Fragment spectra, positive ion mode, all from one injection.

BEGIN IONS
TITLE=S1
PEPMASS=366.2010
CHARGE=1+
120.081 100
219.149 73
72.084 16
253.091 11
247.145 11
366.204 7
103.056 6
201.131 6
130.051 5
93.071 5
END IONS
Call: C18H28N3O5+; most likely C18H27N3O5 as [M+H]+. No structure assigned. RT = 3.9 min.
Structure candidates for C18H27N3O5 [M+H]+, most likely first: Phe-Val-Thr, CC(C)C(NC(=O)C(N)Cc1ccccc1)C(=O)NC(C(=O)O)C(C)O: 21%; Val-Phe-Thr, CC(C)C(N)C(=O)NC(Cc1ccccc1)C(=O)NC(C(=O)O)C(C)O: 6%; not listed: 73%
Fragment ions: 120.081 C8H10N+; 130.051 C5H8NO3+; 219.149 C13H19N2O+; 247.145 C14H19N2O2+; 366.204 C18H28N3O5+ (precursor)

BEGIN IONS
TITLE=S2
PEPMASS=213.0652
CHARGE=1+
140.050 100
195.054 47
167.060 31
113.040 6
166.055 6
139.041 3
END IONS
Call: C12H9N2O2+; most likely C12H8N2O2 as [M+H]+. No structure assigned. RT = 3.9 min.
Fragment ions: 140.050 C10H6N+; 167.060 C11H7N2+; 195.054 C12H7N2O+

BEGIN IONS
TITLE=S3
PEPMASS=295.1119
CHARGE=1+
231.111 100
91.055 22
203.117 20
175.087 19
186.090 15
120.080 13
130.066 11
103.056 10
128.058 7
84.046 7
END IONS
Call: C14H19N2O3S+; most likely C14H18N2O3S as [M+H]+. No structure assigned. RT = 4.0 min.
Fragment ions: 91.055 C7H7+; 120.080 C8H10N+; 130.066 C9H8N+; 175.087 C10H11N2O+; 203.117 C12H15N2O+; 231.111 C13H15N2O2+

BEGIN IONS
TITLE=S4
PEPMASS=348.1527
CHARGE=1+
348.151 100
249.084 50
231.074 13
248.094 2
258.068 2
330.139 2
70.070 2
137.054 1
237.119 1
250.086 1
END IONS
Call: Composition C15H23N3NaO5+; not identified further. Another ion of the same compound would help confirm this. RT = 4.0 min.
Fragment ions: 231.074 C10H12N2NaO3+; 249.084 C10H14N2NaO4+; 348.151 C15H23N3NaO5+ (precursor)

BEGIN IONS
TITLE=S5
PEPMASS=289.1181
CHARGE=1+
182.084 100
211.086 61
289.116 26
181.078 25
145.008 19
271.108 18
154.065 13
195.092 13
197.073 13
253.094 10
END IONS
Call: C15H17N2O4+; most likely C15H16N2O4 as [M+H]+. No structure assigned. RT = 4.0 min.
Structure candidates for C15H16N2O4 [M+H]+, most likely first: OCC(O)C(O)C(O)c1nccc2c1[nH]c1ccccc12 (in silico): 15%; not listed: 85%
Fragment ions: 154.065 C11H8N+; 182.084 C12H10N2+•; 195.092 C13H11N2+; 211.086 C13H11N2O+; 271.108 C15H15N2O3+; 289.116 C15H17N2O4+ (precursor)

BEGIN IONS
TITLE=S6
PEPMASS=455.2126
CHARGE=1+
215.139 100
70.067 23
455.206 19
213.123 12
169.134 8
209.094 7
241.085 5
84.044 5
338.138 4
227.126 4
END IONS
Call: C20H31N4O8+; most likely C20H30N4O8 as [M+H]+. No structure assigned. RT = 4.0 min.
Structure candidates for C20H30N4O8 [M+H]+, most likely first: CC(C)C(NC(=O)C1CCCN1C(=O)C(CCC(=O)O)NC(=O)C1CCC(=O)N1)C(=O)O (in silico): 20%; not listed: 80%
Fragment ions: 84.044 C4H6NO+; 169.134 C9H17N2O+; 209.094 C10H13N2O3+; 213.123 C10H17N2O3+; 215.139 C10H19N2O3+; 241.085 C15H13O3+

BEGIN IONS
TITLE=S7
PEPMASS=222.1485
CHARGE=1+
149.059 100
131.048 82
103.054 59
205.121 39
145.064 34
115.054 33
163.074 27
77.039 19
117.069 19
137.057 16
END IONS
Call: Composition C13H20NO2+; not identified further. RT = 4.0 min.
Fragment ions: 77.039 C6H5+; 103.054 C8H7+; 115.054 C9H7+; 117.069 C9H9+; 145.064 C10H9O+; 149.059 C9H9O2+; 205.121 C13H17O2+

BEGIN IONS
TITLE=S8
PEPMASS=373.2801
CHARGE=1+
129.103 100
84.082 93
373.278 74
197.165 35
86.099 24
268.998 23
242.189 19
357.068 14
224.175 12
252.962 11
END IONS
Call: C18H37N4O4+; most likely C18H36N4O4 as [M+H]+. No structure assigned. RT = 4.1 min.
Fragment ions: 129.103 C6H13N2O+; 197.165 C11H21N2O+; 224.175 C12H22N3O+; 242.189 C17H24N+; 373.278 C18H37N4O4+ (precursor)

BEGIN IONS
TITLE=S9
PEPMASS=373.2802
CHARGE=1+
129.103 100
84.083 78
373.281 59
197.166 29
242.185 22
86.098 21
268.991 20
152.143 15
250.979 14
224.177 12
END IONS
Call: C18H37N4O4+; most likely C18H36N4O4 as [M+H]+. No structure assigned. RT = 4.1 min.
Fragment ions: 86.098 C5H12N+; 129.103 C6H13N2O+; 152.143 C10H18N+; 197.166 C11H21N2O+; 242.185 C12H24N3O2+; 373.281 C18H37N4O4+ (precursor)

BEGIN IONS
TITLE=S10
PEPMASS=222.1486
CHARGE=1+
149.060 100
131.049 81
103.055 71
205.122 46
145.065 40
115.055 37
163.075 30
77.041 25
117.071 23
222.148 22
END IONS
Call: Composition C13H20NO2+; not identified further. RT = 4.1 min.
Fragment ions: 103.055 C8H7+; 115.055 C9H7+; 117.071 C9H9+; 145.065 C10H9O+; 149.060 C9H9O2+; 163.075 C10H11O2+; 205.122 C13H17O2+; 222.148 C13H20NO2+ (precursor)

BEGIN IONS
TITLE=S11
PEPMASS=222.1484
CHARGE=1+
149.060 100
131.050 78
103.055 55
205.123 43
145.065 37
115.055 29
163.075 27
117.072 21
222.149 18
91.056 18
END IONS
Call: Composition C13H20NO2+; not identified further. RT = 4.1 min.
Fragment ions: 103.055 C8H7+; 115.055 C9H7+; 145.065 C10H9O+; 149.060 C9H9O2+; 163.075 C10H11O2+; 205.123 C13H17O2+; 222.149 C13H20NO2+ (precursor)

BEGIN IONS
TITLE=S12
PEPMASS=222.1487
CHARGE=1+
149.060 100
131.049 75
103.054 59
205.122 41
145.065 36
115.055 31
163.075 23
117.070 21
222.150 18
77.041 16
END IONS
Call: Composition C13H20NO2+; not identified further. Likely class: Tetrahydroisoquinolines. RT = 4.1 min.
Fragment ions: 103.054 C8H7+; 115.055 C9H7+; 117.070 C9H9+; 145.065 C10H9O+; 149.060 C9H9O2+; 163.075 C10H11O2+; 205.122 C13H17O2+; 222.150 C13H20NO2+ (precursor)

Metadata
Source given for the study: vinegar
Mass spectrometer: Agilent 5977B,  TripleTOF5600
Material: commercial vinegar
Title: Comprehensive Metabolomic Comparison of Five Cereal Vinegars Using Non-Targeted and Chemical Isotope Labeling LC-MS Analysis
